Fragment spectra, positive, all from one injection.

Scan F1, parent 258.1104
strong (>30%): 104.1075 [C5H14NO+] 124.9993 [C2H6O4P+] 184.0727 [C5H15NO4P+ (loss of C3H6O2)]
medium (5-30%): 98.9833 [H4O4P+] 105.1143 129.1016 130.0863 [C6H12NO2+] 137.0472 139.0882 147.1148 157.0909 243.1680
weak (<5%): 110.0754 118.0856 [C5H12NO2+] 143.0118 185.0695 189.1229 209.1068 241.1293
-> Ion formula C8H21NO6P+; adduct and structure open. Elutes at 0.3 min.

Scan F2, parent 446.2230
strong (>30%): 102.0564 115.0498 [C4H7N2O2+] 132.1020 [C6H14NO2+] 187.0688 201.0873 [C8H13N2O4+] 203.1402 [C9H19N2O3+] 216.0995 244.0929 [C9H14N3O5+]
medium (5-30%): 101.0699 [C4H9N2O+] 110.0712 [C5H8N3+] 130.0504 [C5H8NO3+] 133.0548 155.0801 159.0770 [C6H11N2O3+] 171.0781 173.0950 [C12H13O+] 183.0751 185.0556 [C7H9N2O4+] 198.0800 201.1276 [C14H17O+] 217.0850 [C13H13O3+] 226.0818 [C9H12N3O4+] 227.0810 [C13H11N2O2+] 243.1382 245.0923 [C13H13N2O3+] 258.1086 [C10H16N3O5+] 287.1313 315.1185 [C13H19N2O7+]
-> C18H32N5O8+; most likely C18H31N5O8 as [M+H]+. No structure assigned. Elutes at 1.0 min.
Candidates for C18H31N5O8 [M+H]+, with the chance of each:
- 0.29 CC(C)CC(NC(=O)C(C)NC(=O)C(CCC(=O)O)NC(=O)CNC(=O)CN)C(=O)O
- 0.71 other

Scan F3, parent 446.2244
strong (>30%): 102.0552 [C4H8NO2+] 115.0501 [C4H7N2O2+] 187.0730 203.1388 [C9H19N2O3+] 244.0919 [C9H14N3O5+]
medium (5-30%): 129.1012 [C6H13N2O+] 130.0483 132.1024 [C6H14NO2+] 133.0610 [C4H9N2O3+] 155.0788 155.1197 157.1369 159.0755 [C6H11N2O3+] 173.0912 [C7H13N2O3+] 181.0620 [C8H9N2O3+] 183.0753 [C8H11N2O3+] 183.1154 [C14H15+] 185.0583 186.0842 197.1237 [C5H17N4O4+] 201.0876 [C8H13N2O4+] 216.0987 [C8H14N3O4+] 217.0884 245.0983 [C6H17N2O8+] 258.1078 [C10H16N3O5+] 269.1198 287.1313 315.1273 [C12H19N4O6+]
-> C18H32N5O8+; most likely C18H31N5O8 as [M+H]+. No structure assigned. Elutes at 1.0 min.
Candidates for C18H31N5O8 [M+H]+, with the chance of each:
- 0.29 CC(C)CC(NC(=O)C(C)NC(=O)C(CCC(=O)O)NC(=O)CNC(=O)CN)C(=O)O
- 0.71 other

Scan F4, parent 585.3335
strong (>30%): 371.2011 585.3346 [C25H45N8O8+ precursor]
medium (5-30%): 112.0858 [C5H10N3+] 157.1073 [C6H13N4O+] 169.1350 211.1549 [C10H19N4O+] 215.1389 [C10H19N2O3+] 228.1792 239.1510 [C11H19N4O2+] 255.1885 256.1762 [C11H22N5O2+] 273.1971 [C17H25N2O+] 282.1913 299.2187 [C13H27N6O2+] 312.1570 354.1726 [C10H24N7O7+] 372.2064 486.2682 [C20H36N7O7+ (loss of C5H9NO)] 568.3053 [C25H42N7O8+ (loss of NH3)]
weak (<5%): 212.1593 330.1685 [C19H24NO4+]
-> C25H45N8O8+; most likely C25H44N8O8 as [M+H]+. No structure assigned. Elutes at 1.2 min.
Candidates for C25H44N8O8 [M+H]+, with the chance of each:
- 0.17 CC(C)C(NC(=O)C1CCCN1C(=O)C(CC(=O)O)NC(=O)C(NC(=O)C(N)CCCNC(=N)N)C(C)C)C(=O)O (in silico)
- 0.83 other

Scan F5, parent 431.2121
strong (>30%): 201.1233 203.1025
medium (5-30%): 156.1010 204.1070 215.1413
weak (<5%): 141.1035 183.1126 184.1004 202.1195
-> Not annotated. Elutes at 1.2 min.

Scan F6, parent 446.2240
strong (>30%): 102.0548 [C4H8NO2+] 115.0517 132.1024 [C6H14NO2+] 187.0724 [C7H11N2O4+] 203.1398 [C9H19N2O3+] 216.0979 [C8H14N3O4+] 244.0927 [C9H14N3O5+]
medium (5-30%): 130.0464 141.0629 155.0841 [C12H11+] 157.1311 159.0766 [C6H11N2O3+] 170.0447 173.0920 [C7H13N2O3+] 183.0774 [C8H11N2O3+] 185.0527 201.0885 201.1199 208.0769 [C14H10NO+] 212.1045 241.1274 243.1299 [C6H19N4O6+] 245.0960 258.1035 [C5H16N5O7+] 269.1253 [C11H17N4O4+] 270.1177 287.1375 [C16H19N2O3+] 315.1300 [C12H19N4O6+]
-> C18H32N5O8+; most likely C18H31N5O8 as [M+H]+. No structure assigned. Elutes at 1.3 min.
Candidates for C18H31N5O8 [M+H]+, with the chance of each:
- 0.29 CC(C)CC(NC(=O)C(C)NC(=O)C(CCC(=O)O)NC(=O)CNC(=O)CN)C(=O)O
- 0.71 other

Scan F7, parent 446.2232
strong (>30%): 102.0554 [C4H8NO2+] 115.0507 [C4H7N2O2+] 132.1030 [C6H14NO2+] 187.0713 [C7H11N2O4+] 201.0879 [C8H13N2O4+] 244.0936 [C9H14N3O5+]
medium (5-30%): 129.0653 [C5H9N2O2+] 130.0506 [C5H8NO3+] 155.0815 [C7H11N2O2+] 157.1336 [C8H17N2O+] 159.0778 173.0939 183.0742 185.0572 201.1227 [C9H17N2O3+] 203.1364 216.0972 [C8H14N3O4+] 226.0828 [C9H12N3O4+] 245.0897 258.1089 [C10H16N3O5+] 269.1227 270.1133 [C16H16NO3+] 287.1354 [C11H19N4O5+] 315.1278 [C12H19N4O6+]
weak (<5%): 141.0637 217.0813 [C8H13N2O5+] 241.1282 258.1465
-> C18H32N5O8+; most likely C18H31N5O8 as [M+H]+. No structure assigned. Elutes at 1.3 min.
Candidates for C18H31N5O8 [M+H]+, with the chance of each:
- 0.29 CC(C)CC(NC(=O)C(C)NC(=O)C(CCC(=O)O)NC(=O)CNC(=O)CN)C(=O)O
- 0.71 other

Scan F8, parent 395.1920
strong (>30%): 120.0812 [C8H10N+]
medium (5-30%): 110.0711 [C5H8N3+] 121.0844 141.0686 [C11H9+] 199.0877 [C12H11N2O+] 221.1329 237.1210
weak (<5%): 113.0697 [C5H9N2O+] 131.0790 140.0680 203.1149 260.1371
-> C18H27N4O6+; most likely C18H26N4O6 as [M+H]+. No structure assigned. Elutes at 1.3 min.
Candidates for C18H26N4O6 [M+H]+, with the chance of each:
- 0.20 CC(NC(=O)C(Cc1ccccc1)NC(=O)C(NC(=O)CN)C(C)O)C(=O)O (in silico)
- 0.80 other

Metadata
Source given for the study: animalia
Instrument: maXis
Preparation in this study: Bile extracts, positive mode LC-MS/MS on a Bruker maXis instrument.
Material: bile
Method: positive mode LC-MS/MS, maXis
Data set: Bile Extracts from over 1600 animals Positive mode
Tags: Bile Acids, Animals, Bile Salts
Accession: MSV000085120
